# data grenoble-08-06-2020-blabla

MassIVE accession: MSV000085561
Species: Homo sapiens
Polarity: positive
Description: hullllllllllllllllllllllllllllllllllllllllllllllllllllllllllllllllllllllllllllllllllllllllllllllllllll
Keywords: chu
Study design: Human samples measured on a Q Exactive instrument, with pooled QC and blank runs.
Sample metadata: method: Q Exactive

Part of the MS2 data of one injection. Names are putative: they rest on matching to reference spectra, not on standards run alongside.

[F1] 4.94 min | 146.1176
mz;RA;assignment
55.055;0.046;C4H7+ (C3H9NO2 lost)
64.092;0.032;
80.951;0.039;
91.054;0.043;
96.950;0.087;
100.048;0.055;
100.076;0.064;C5H10NO+ (C2H6O lost)
100.112;1.000;C6H14N+ (CH2O2 lost)
118.065;0.256;
128.071;0.043;
146.117;0.042;C7H16NO2+ precursor
-> The ion is C7H16NO2+.

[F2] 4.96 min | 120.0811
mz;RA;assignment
65.039;0.018;C5H5+ (C3H5N lost)
74.061;0.007;
91.055;0.024;C7H7+ (CH3N lost)
92.050;0.102;C6H6N+ (C2H4 lost)
93.070;0.072;C7H9+ (HCN lost)
103.055;0.282;C8H7+ (NH3 lost)
120.081;1.000;C8H10N+ precursor
-> The ion is C8H10N+.

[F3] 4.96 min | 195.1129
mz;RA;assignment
70.066;0.413;C4H8N+
83.086;0.012;
89.060;0.054;
92.050;0.043;C6H6N+
98.060;0.176;C5H8NO+ (C5H7NO lost)
109.959;0.026;
120.045;1.000;C7H6NO+ (C3H9NO lost)
133.086;0.019;
135.044;0.011;
136.048;0.016;
138.066;0.045;
178.122;0.038;
195.112;0.708;C10H15N2O2+ precursor
-> The ion is C10H15N2O2+.
Chance of each structure for C10H14N2O2 [M+H]+: O=C1C2CCCN2C(=O)C2CCCN12 0.18; 4-amino-N-(3-hydroxypropyl)benzamide, Nc1ccc(C(=O)NCCCO)cc1 0.07; 3-aminopropyl 4-aminobenzoate, NCCCOC(=O)c1ccc(N)cc1 0.04; something else 0.71

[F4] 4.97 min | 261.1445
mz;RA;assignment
56.050;0.018;C3H6N+
58.066;0.011;
69.071;0.071;
84.045;0.492;C4H6NO+
84.081;0.012;
86.097;1.000;C5H12N+
102.055;0.016;C4H8NO2+
108.045;0.032;
128.143;0.026;
130.050;0.139;C5H8NO3+
132.102;0.661;C6H14NO2+
170.117;0.042;
182.081;0.027;
198.112;0.138;C10H16NO3+ (CH5NO2 lost)
243.134;0.014;C11H19N2O4+ (H2O lost)
244.118;0.139;
261.145;0.321;C11H21N2O5+ precursor
-> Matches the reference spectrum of gamma-Glutamylleucine. Formula C11H20N2O5, ion [M+H]+, structure CC(C)CC(N=C(O)CCC(N)C(=O)O)C(=O)O. A positional isomer or stereoisomer could give the same spectrum.

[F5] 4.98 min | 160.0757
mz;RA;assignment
55.935;0.016;
69.071;0.014;
72.045;0.008;
72.081;0.018;
72.938;0.011;
74.061;0.007;
86.061;0.009;
86.097;0.012;
88.040;0.009;
90.948;0.008;
91.055;0.017;
96.948;0.013;
97.007;0.007;
102.886;0.006;
105.070;0.012;
113.964;0.023;
114.055;0.007;
114.092;0.043;
115.055;0.047;C9H7+ (CH3NO lost)
116.051;0.007;
116.058;0.038;
117.058;0.081;C8H7N+•
118.065;0.570;C8H8N+ (C2H2O lost)
127.008;0.007;
130.065;0.056;C9H8N+ (CH2O lost)
131.068;0.090;
131.974;0.013;
132.044;0.019;
132.081;0.477;C9H10N+ (CO lost)
133.084;0.544;
137.067;0.007;
142.022;0.009;
142.065;0.056;C10H8N+ (H2O lost)
143.069;0.094;
147.963;0.007;
160.076;1.000;C10H10NO+ precursor
-> Likely formula C10H9NO ([M+H]+, ion C10H10NO+).
Chance of each structure for C10H9NO [M+H]+: Indole-3-acetaldehyde, O=CCc1c[nH]c2ccccc12 0.28; something else 0.72

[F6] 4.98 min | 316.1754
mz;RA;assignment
57.034;0.025;
58.066;0.020;
60.082;0.116;C3H10N+
67.055;0.018;
81.070;0.098;C6H9+
85.029;0.848;C4H5O2+
85.065;0.029;
85.997;0.009;
86.097;0.011;
91.055;0.027;
93.071;0.011;
95.050;0.033;
109.065;0.127;C7H9O+
127.075;0.056;C7H11O2+
130.065;0.014;
137.060;0.133;C8H9O2+
144.102;0.047;C7H14NO2+
155.070;0.161;C8H11O3+
173.081;0.021;
211.095;0.019;
239.091;0.050;
247.066;0.022;
257.101;0.027;
275.059;0.023;
293.070;0.031;
299.118;0.010;
316.175;1.000;C15H26NO6+ precursor
-> acylcarnitine; CAR 8:2;O2; C15H25NO6; [M+H]+.

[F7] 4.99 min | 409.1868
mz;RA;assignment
118.065;0.118;C8H8N+
132.081;0.070;C9H10N+
144.081;0.096;C10H10N+
146.060;0.622;C9H8NO+
159.092;0.050;C10H11N2+
188.071;1.000;C11H10NO2+
205.097;0.955;C11H13N2O2+
336.362;0.019;
-> The ion is C22H25N4O4+. Class: Indoles and derivatives.

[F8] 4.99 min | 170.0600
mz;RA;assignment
55.935;0.028;
59.992;0.007;
88.969;0.020;
89.941;0.008;
93.058;0.008;
97.008;0.019;
115.054;0.180;C9H7+ (C2HNO lost)
120.024;0.009;
124.076;0.009;
128.951;0.147;
142.065;0.178;C10H8N+ (CO lost)
146.961;0.123;
146.981;0.016;
148.019;0.019;
152.070;0.007;
160.075;0.010;
170.060;1.000;C11H8NO+ precursor
-> The ion is C11H8NO+. Possibly formed in the source.

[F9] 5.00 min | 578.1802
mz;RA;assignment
70.066;0.096;C4H8N+
86.097;0.030;
96.948;0.011;
116.071;0.072;C5H10NO2+
118.065;0.094;C8H8N+
132.081;0.043;C9H10N+
144.081;0.107;C10H10N+
146.060;0.557;
159.091;0.058;C10H11N2+
170.060;0.034;
173.092;0.021;
188.071;1.000;
205.097;0.859;C11H13N2O2+
578.181;0.094;C24H26F2N7O8+ precursor
-> Best formula C24H25F2N7O8 as [M+H]+; not identified further.

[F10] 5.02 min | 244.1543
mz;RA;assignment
55.055;0.020;
57.034;0.012;
60.082;0.048;C3H10N+
83.050;0.115;C5H7O+
85.029;1.000;C4H5O2+
101.060;0.036;C5H9O2+
142.050;0.014;
144.102;0.014;C7H14NO2+
185.081;0.245;C9H13O4+ (C3H9N lost)
198.112;0.019;
244.154;0.382;C12H22NO4+ precursor
-> [M]+ of CAR 5:1, C12H22NO4; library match, given at the level the spectrum supports.

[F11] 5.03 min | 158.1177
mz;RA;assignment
55.935;0.018;
56.050;0.057;C3H6N+
67.055;0.026;
69.071;0.120;C5H9+ (C3H7NO2 lost)
70.066;0.027;
74.024;0.054;C2H4NO2+ (C6H12 lost)
78.998;0.038;
95.086;0.208;C7H11+ (CH5NO2 lost)
97.008;0.098;
106.992;0.074;
112.077;0.011;
112.112;1.000;C7H14N+ (CH2O2 lost)
113.097;0.011;
125.003;0.253;
128.951;0.011;
130.065;0.018;
140.107;0.011;
146.961;0.010;
148.018;0.011;
158.117;0.121;C8H16NO2+ precursor
-> The ion is C8H16NO2+.
Chance of each structure for C8H15NO2 [M+H]+: 2-aminooct-5-enoic acid, CCC=CCCC(N)C(=O)O 0.28; 5-propylpyrrolidine-2-carboxylic acid, CCCC1CCC(C(=O)O)N1 0.04; something else 0.68

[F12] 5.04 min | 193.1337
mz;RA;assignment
55.055;0.017;
67.055;0.034;C5H7+
81.071;0.008;
82.066;0.288;C5H8N+
84.081;0.680;C5H10N+
91.055;0.008;
95.050;0.011;
95.086;0.008;
105.070;0.009;
107.960;0.066;
109.065;0.007;
110.060;0.011;
135.044;0.009;
151.949;0.015;
152.071;0.017;
165.139;0.231;C10H17N2+ (CO lost)
169.960;0.013;
193.134;1.000;C11H17N2O+ precursor
-> The ion is C11H17N2O+.
Chance of each structure for C11H18N2O2 [M+H-H2O]+: 2-methyl-N-(2-oxoazepan-3-yl)but-2-enamide, CC=C(C)C(=O)NC1CCCCNC1=O 0.17; something else 0.83

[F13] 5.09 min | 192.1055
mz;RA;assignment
55.055;0.015;
57.071;0.046;C4H9+
61.011;0.282;C2H5S+
69.071;1.000;C5H9+
73.029;0.012;
73.065;0.177;C4H9O+
87.027;0.066;C4H7S+
97.065;0.249;C6H9O+ (C2H9NOS lost)
101.042;0.012;
107.960;0.022;
108.048;0.033;
115.076;0.467;C6H11O2+ (C2H7NS lost)
128.020;0.022;
128.107;0.441;C7H14NO+ (CH4OS lost)
129.037;0.025;
146.060;0.011;
146.096;0.022;
175.079;0.912;C8H15O2S+ (NH3 lost)
192.103;0.042;
-> The ion is C8H18NO2S+.
Chance of each structure for C8H17NO2S [M+H]+: 6-(2-aminoethylsulfanyl)hexanoic acid, NCCSCCCCCC(=O)O 0.16; O=C(O)CCCCCNCCS (in silico) 0.05; something else 0.79

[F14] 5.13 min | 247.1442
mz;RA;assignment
60.082;0.656;C3H10N+
85.029;0.018;
117.070;0.011;
118.065;0.152;C8H8N+
142.064;0.013;
143.073;0.019;
144.081;0.125;C10H10N+
146.060;0.558;C9H8NO+
170.060;0.031;
188.071;1.000;C11H10NO2+ (C3H9N lost)
247.144;0.104;C14H19N2O2+ precursor
-> The ion is C14H19N2O2+.

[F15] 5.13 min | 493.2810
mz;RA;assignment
60.082;0.827;C3H10N+
75.089;0.049;
102.083;0.045;
118.065;0.085;C8H8N+
144.081;0.139;C10H10N+
146.060;0.719;C9H8NO+
188.071;1.000;C11H10NO2+
247.144;0.588;C14H19N2O2+
255.195;0.051;
466.138;0.049;
493.281;0.798;C28H37N4O4+ precursor
-> The ion is C28H37N4O4+.

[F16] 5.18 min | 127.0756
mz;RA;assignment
53.039;0.042;C4H5+ (C3H6O2 lost)
55.019;0.083;C3H3O+ (C4H8O lost)
55.055;0.023;
57.034;0.026;
57.071;0.039;
65.039;0.017;
67.055;0.160;C5H7+ (C2H4O2 lost)
71.050;0.097;C4H7O+ (C3H4O lost)
79.055;0.113;C6H7+ (CH4O2 lost)
81.034;0.029;
81.046;0.016;
81.071;0.625;C6H9+ (CH2O2 lost)
82.066;0.029;
83.050;0.014;
85.065;1.000;C5H9O+ (C2H2O lost)
96.948;0.016;
99.044;0.055;C5H7O2+ (C2H4 lost)
100.076;0.016;
109.029;0.023;
109.040;0.012;
109.048;0.022;
109.065;0.141;C7H9O+ (H2O lost)
127.076;0.114;C7H11O2+ precursor
-> The ion is C7H11O2+.

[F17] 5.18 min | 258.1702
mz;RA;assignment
60.082;0.096;C3H10N+
67.055;0.012;
69.071;0.041;C5H9+
85.029;1.000;C4H5O2+
97.065;0.044;C6H9O+
115.076;0.020;
144.102;0.031;
199.096;0.144;
234.951;0.012;
258.170;0.691;C13H24NO4+ precursor
-> Level 3: CAR 6:1 | C13H23NO4 | [M+H]+.

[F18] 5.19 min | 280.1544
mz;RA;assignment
60.082;0.114;C3H10N+ protonated trimethylamine
85.029;1.000;C4H5O2+ acylcarnitine marker
91.055;0.086;C7H7+ benzyl/tropylium
108.045;0.070;
109.053;0.020;
121.085;0.012;
144.102;0.032;C7H14NO2+
156.047;0.035;
158.044;0.033;
198.058;0.051;
200.053;0.037;
221.081;0.075;C12H13O4+ (*CC(CC(=O)O)OC(=O)Cc1ccccc1)
280.154;0.638;C15H22NO4+ precursor
-> Level 2: Phenylacetyl-carnitine | C15H22NO4 | [M]+ | C[N+](C)(C)CC(CC(=O)O)OC(=O)Cc1ccccc1
